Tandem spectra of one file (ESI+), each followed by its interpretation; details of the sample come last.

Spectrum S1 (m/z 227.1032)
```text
m/z 70.065 (255) C4H8N+ pyrrolinium (proline/pyrrolidine immonium)
m/z 84.045 (455) C4H6NO+ from *C1CCC(=O)N1
m/z 116.071 (1000) C5H10NO2+
m/z 181.098 (155) C9H13N2O2+ loss of CH2O2
m/z 209.092 (102) C10H13N2O3+ loss of H2O
m/z 227.104 (398) precursor
```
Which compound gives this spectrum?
PyroGlu-Pro, C10H14N2O4, [M+H]+, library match (level 2). SMILES O=C1CCC(C(=O)N2CCCC2C(=O)O)N1. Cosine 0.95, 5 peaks. Retention 524 s. CE 30.

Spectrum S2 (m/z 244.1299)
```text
m/z 70.065 (1000) C4H8N+
m/z 83.061 (88) C4H7N2+
m/z 84.045 (122) C4H6NO+
m/z 116.071 (300) C5H10NO2+
m/z 129.066 (49) C5H9N2O2+
m/z 130.050 (137) C5H8NO3+
m/z 147.077 (542) C5H11N2O3+ loss of C5H7NO
m/z 181.097 (50) C9H13N2O2+ loss of CH5NO2
m/z 209.093 (45) C10H13N2O3+ loss of H2O + NH3
m/z 226.119 (569) C10H16N3O3+ loss of H2O
m/z 227.103 (540) C10H15N2O4+ loss of NH3
m/z 244.130 (651) precursor
```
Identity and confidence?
Ion formula C10H18N3O4+; adduct and structure open. Confidence 1.00. Retention 528 s. CE 30.

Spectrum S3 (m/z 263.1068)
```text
m/z 56.050 (158) C3H6N+
m/z 70.065 (716) C4H8N+
m/z 116.071 (50) C5H10NO2+
m/z 125.071 (117) C6H9N2O+
m/z 130.050 (67) C5H8NO3+
m/z 166.054 (315) C5H12NO3S+ loss of C5H7NO
m/z 171.077 (273) C7H11N2O3+ loss of C3H8OS
m/z 181.097 (380) C9H13N2O2+ loss of CH6O2S
m/z 199.108 (1000) C9H15N2O3+ loss of CH4OS
m/z 245.096 (160) C10H17N2O3S+ loss of H2O
m/z 263.107 (701) precursor
```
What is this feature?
Likely formula C10H18N2O4S ([M+H]+, ion C10H19N2O4S+). Confidence 0.96. Retention 524 s. CE 30.
Ranked candidates for C10H18N2O4S [M+H]+: CS(=O)CCC(N)C(=O)N1CCCC1C(=O)O (in silico): 0.15 | something else: 0.85

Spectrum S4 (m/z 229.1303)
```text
m/z 70.065 (757) C4H8N+
m/z 114.067 (505) C4H8N3O+
m/z 116.071 (496) C5H10NO2+
m/z 166.098 (345) C8H12N3O+ loss of CH5NO2
m/z 184.109 (102) C8H14N3O2+ loss of CH3NO
m/z 211.119 (57) C9H15N4O2+ loss of H2O
m/z 212.104 (109) C9H14N3O3+ loss of NH3
m/z 229.130 (1000) precursor
```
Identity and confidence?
Level 2: N(delta)-(5-Methyl-4-oxo-2-imidazolin-2-yl)ornithine | C9H16N4O3 | [M+H]+ | CC1N=C(NCCCC(N)C(=O)O)NC1=O The isomer Cc1[nH]c(NCCCC(N)C(=O)O)nc1O fits about as well. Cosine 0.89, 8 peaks. Retention 537 s. CE 30.

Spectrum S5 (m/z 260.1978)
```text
m/z 70.065 (1000) C4H8N+
m/z 84.081 (653) C5H10N+
m/z 101.108 (40) C5H13N2+
m/z 129.103 (144) C6H13N2O+
m/z 147.113 (86) C6H15N2O2+
m/z 157.098 (124) C7H13N2O2+
m/z 163.072 (49)
m/z 185.093 (138)
m/z 243.171 (117) C12H23N2O3+ loss of NH3
m/z 260.198 (298) precursor
```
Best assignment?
Likely formula C12H25N3O3 ([M+H]+, ion C12H26N3O3+). Confidence 0.92. Retention 536 s. CE 30.

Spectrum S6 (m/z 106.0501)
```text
m/z 60.045 (1000) C2H6NO+ loss of CH2O2
m/z 88.040 (152) C3H6NO2+ loss of H2O
m/z 106.050 (49) precursor
```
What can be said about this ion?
Best structure, with high confidence: SERINE, NC(CO)C(=O)O (C3H7NO3, [M+H]+). Likely class: Carboxylic acids and derivatives. Confidence 0.92. Retention 526 s. CE 30.
Ranked candidates for C3H7NO3 [M+H]+: SERINE, NC(CO)C(=O)O: 0.92 | something else: 0.08

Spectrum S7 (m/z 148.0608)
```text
m/z 84.045 (1000) C4H6NO+ loss of CH2O2 + H2O
m/z 102.055 (344) C4H8NO2+ loss of CH2O2
m/z 130.050 (285) C5H8NO3+ loss of H2O
m/z 148.061 (76) precursor
```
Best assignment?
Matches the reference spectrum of glutamic acid. Formula C5H9NO4, ion [M+H]+, structure NC(CCC(=O)O)C(=O)O. Retention 532 s. CE 30.

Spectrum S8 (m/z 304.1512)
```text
m/z 70.065 (1000) C4H8N+
m/z 72.081 (43) C4H10N+
m/z 74.060 (54) C3H8NO+
m/z 86.097 (87) C5H12N+
m/z 157.098 (166) C7H13N2O2+
m/z 171.113 (203) C8H15N2O2+
m/z 185.093 (137) C8H13N2O3+
m/z 199.108 (243) C9H15N2O3+
m/z 203.104 (45) C8H15N2O4+
m/z 207.098 (121) C7H15N2O5+ loss of C5H7NO
m/z 217.119 (164) C9H17N2O4+ loss of C3H5NO2
m/z 286.141 (77) C12H20N3O5+ loss of H2O
m/z 304.152 (309) precursor
```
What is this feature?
Likely formula C12H21N3O6 ([M+H]+, ion C12H22N3O6+). Confidence 1.00. Retention 534 s. CE 30.

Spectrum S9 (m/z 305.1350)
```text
m/z 85.029 (45) C4H5O2+
m/z 125.071 (93) C6H9N2O+
m/z 143.082 (1000) C6H11N2O2+
m/z 305.135 (148) precursor
```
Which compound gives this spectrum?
Likely formula C12H20N2O7 ([M+H]+, ion C12H21N2O7+). Confidence 0.99. Retention 530 s. CE 30.

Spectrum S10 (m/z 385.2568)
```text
m/z 60.056 (55)
m/z 70.065 (201) C4H8N+
m/z 86.097 (42) C5H12N+
m/z 112.087 (27) C5H10N3+
m/z 114.103 (31) C5H12N3+
m/z 115.087 (25) C5H11N2O+
m/z 116.071 (42) C5H10NO2+
m/z 140.082 (32) C6H10N3O+
m/z 158.093 (53) C6H12N3O2+
m/z 175.119 (430) C6H15N4O2+
m/z 183.150 (33) C10H19N2O+
m/z 212.139 (24) C10H18N3O2+
m/z 255.146 (138) C11H19N4O3+
m/z 272.173 (67) C11H22N5O3+
m/z 349.235 (44) C17H29N6O2+ loss of 2 H2O
m/z 367.245 (30) C17H31N6O3+ loss of H2O
m/z 368.230 (37) C17H30N5O4+ loss of NH3
m/z 385.257 (1000) precursor
```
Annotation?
C17H32N6O4, [M+H]+, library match (level 2). SMILES CCC(C)C(N)C(=O)N1CCCC1C(=O)NC(CCCN=C(N)N)C(=O)O Isomers are not excluded. Retention 531 s. CE 30.

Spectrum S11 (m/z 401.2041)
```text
m/z 70.065 (1000) C4H8N+
m/z 116.071 (652) C5H10NO2+
m/z 157.098 (51) C7H13N2O2+
m/z 171.078 (66) C7H11N2O3+
m/z 171.113 (278) C8H15N2O2+
m/z 181.098 (386) C9H13N2O2+
m/z 185.093 (382) C8H13N2O3+
m/z 189.088 (52) C7H13N2O4+
m/z 199.108 (253) C9H15N2O3+
m/z 203.103 (779) C8H15N2O4+
m/z 242.115 (40) C10H16N3O4+
m/z 268.130 (432) C12H18N3O4+
m/z 286.141 (267) C12H20N3O5+
m/z 304.151 (65) C12H22N3O6+ loss of C5H7NO
m/z 383.194 (55) C17H27N4O6+ loss of H2O
m/z 401.204 (461) precursor
```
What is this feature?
Likely formula C17H28N4O7 ([M+H]+, ion C17H29N4O7+). Likely class: Polypeptides. Confidence 1.00. Retention 525 s. CE 30.
Ranked candidates for C17H28N4O7 [M+H]+: CC(O)C(NC(=O)C1CCCN1)C(=O)NC(CO)C(=O)N1CCCC1C(=O)O (in silico): 0.18 | something else: 0.82

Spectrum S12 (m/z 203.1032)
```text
m/z 60.045 (59) C2H6NO+
m/z 70.065 (1000) C4H8N+
m/z 116.071 (198) C5H10NO2+ loss of C3H5NO2
m/z 203.103 (340) precursor
```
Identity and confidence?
Likely formula C8H14N2O4 ([M+H]+, ion C8H15N2O4+). Confidence 1.00. Retention 526 s. CE 30.

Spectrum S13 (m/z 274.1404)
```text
m/z 70.065 (1000) C4H8N+
m/z 127.087 (40) C6H11N2O+
m/z 141.103 (362) C7H13N2O+
m/z 169.098 (389) C8H13N2O2+
m/z 177.088 (45) C6H13N2O4+ loss of C5H7NO
m/z 256.130 (64) C11H18N3O4+ loss of H2O
m/z 274.140 (222) precursor
```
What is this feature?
Likely formula C11H19N3O5 ([M+H]+, ion C11H20N3O5+). Likely class: Polypeptides. Confidence 0.97. Retention 524 s. CE 30.
Ranked candidates for C11H19N3O5 [M+H]+: Pro-Ala-Ser, CC(NC(=O)C1CCCN1)C(=O)NC(CO)C(=O)O: 0.16 | Ala-Pro-Ser, CC(N)C(=O)N1CCCC1C(=O)NC(CO)C(=O)O: 0.05 | something else: 0.79

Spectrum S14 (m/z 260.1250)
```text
m/z 70.065 (1000) C4H8N+
m/z 84.081 (214) C5H10N+
m/z 129.103 (47) C6H13N2O+
m/z 157.098 (115) C7H13N2O2+
m/z 163.072 (49) C5H11N2O4+ loss of C5H7NO
m/z 185.093 (132) C8H13N2O3+ loss of C2H5NO2
m/z 243.171 (43)
m/z 260.125 (249) precursor
```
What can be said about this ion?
Likely formula C10H17N3O5 ([M+H]+, ion C10H18N3O5+). Confidence 1.00. Retention 537 s. CE 30.
Ranked candidates for C10H17N3O5 [M+H]+: Pro-Ser-Gly, O=C(O)CNC(=O)C(CO)NC(=O)C1CCCN1: 0.45 | something else: 0.55

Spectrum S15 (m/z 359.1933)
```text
m/z 70.065 (632) C4H8N+
m/z 115.087 (81) C5H11N2O+
m/z 143.082 (43) C6H11N2O2+
m/z 199.108 (55) C9H15N2O3+
m/z 217.119 (1000) C9H17N2O4+
```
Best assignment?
Likely formula C15H26N4O6 ([M+H]+, ion C15H27N4O6+). Confidence 1.00. Retention 525 s. CE 30.
Ranked candidates for C15H26N4O6 [M+H]+: CC(N)C(=O)NC(C)C(=O)N1CCCC1C(=O)NC(C(=O)O)C(C)O (in silico): 0.20 | something else: 0.80

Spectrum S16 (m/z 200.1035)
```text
m/z 83.061 (1000) C4H7N2+
m/z 154.098 (115) C7H12N3O+ loss of CH2O2
m/z 200.104 (998) precursor
```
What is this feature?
Ion formula C8H14N3O3+; adduct and structure open. Confidence 0.99. Retention 533 s. CE 30.

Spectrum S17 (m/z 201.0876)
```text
m/z 83.061 (68) C4H7N2+
m/z 84.045 (912) C4H6NO+
m/z 90.055 (1000) C3H8NO2+
m/z 155.082 (259) C7H11N2O2+ loss of CH2O2
m/z 156.066 (53) C7H10NO3+ loss of CH3NO
m/z 201.087 (206) precursor
```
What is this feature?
Ion formula C8H13N2O4+; adduct and structure open. Likely class: Carboxylic acids and derivatives. Confidence 1.00. Retention 533 s. CE 30.

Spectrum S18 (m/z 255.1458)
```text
m/z 110.072 (1000) C5H8N3+
m/z 138.067 (71) C6H8N3O+
m/z 156.077 (77) C6H10N3O2+ loss of C5H9NO
m/z 209.140 (161) C10H17N4O+ loss of CH2O2
m/z 237.135 (109) C11H17N4O2+ loss of H2O
m/z 255.146 (422) precursor
```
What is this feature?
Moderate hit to histidyl-dl-valine, CC(C)C(NC(=O)C(N)Cc1c[nH]cn1)C(=O)O; C11H18N4O3 as [M+H]+. The formula is firmer than the structure. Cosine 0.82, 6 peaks. Retention 530 s. CE 30.

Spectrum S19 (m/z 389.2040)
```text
m/z 70.065 (563) C4H8N+
m/z 100.076 (46) C5H10NO+
m/z 145.098 (73) C6H13N2O2+
m/z 173.093 (50) C7H13N2O3+
m/z 199.108 (54) C9H15N2O3+
m/z 217.119 (1000) C9H17N2O4+
```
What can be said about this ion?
Likely formula C16H28N4O7 ([M+H]+, ion C16H29N4O7+). Confidence 1.00. Retention 531 s. CE 30.
Ranked candidates for C16H28N4O7 [M+H]+: CC(N)C(=O)NC(C(=O)N1CCCC1C(=O)NC(C(=O)O)C(C)O)C(C)O (in silico): 0.07 | CC(NC(=O)C(N)C(C)O)C(=O)N1CCCC1C(=O)NC(C(=O)O)C(C)O (in silico): 0.05 | something else: 0.88

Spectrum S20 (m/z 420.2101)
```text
m/z 55.055 (41) C4H7+
m/z 72.081 (1000) C4H10N+
m/z 74.060 (53) C3H8NO+
m/z 106.050 (40) C3H8NO3+
m/z 129.102 (48) C6H13N2O+
m/z 131.082 (54) C5H11N2O2+
m/z 145.061 (65) C5H9N2O3+
m/z 157.098 (96) C7H13N2O2+
m/z 159.077 (272) C6H11N2O3+
m/z 163.072 (73) C5H11N2O4+
m/z 213.124 (86) C10H17N2O3+
m/z 244.130 (48) C10H18N3O4+
m/z 258.146 (228) C11H20N3O4+
m/z 262.140 (72) C10H20N3O5+
m/z 315.167 (77) C13H23N4O5+
m/z 402.199 (78) C16H28N5O7+ loss of H2O
m/z 420.211 (117) precursor
```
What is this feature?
Likely formula C16H29N5O8 ([M+H]+, ion C16H30N5O8+). Confidence 0.99. Retention 528 s. CE 30.

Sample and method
Sample origin: Homo sapiens
Mass spectrometer: Thermo Q Exactive Plus Orbitrap
Material: jejunum lumen supernatant
Method: HILIC, positive mode
Time: time point 11
Run details: factor: Time point 11
Dataset: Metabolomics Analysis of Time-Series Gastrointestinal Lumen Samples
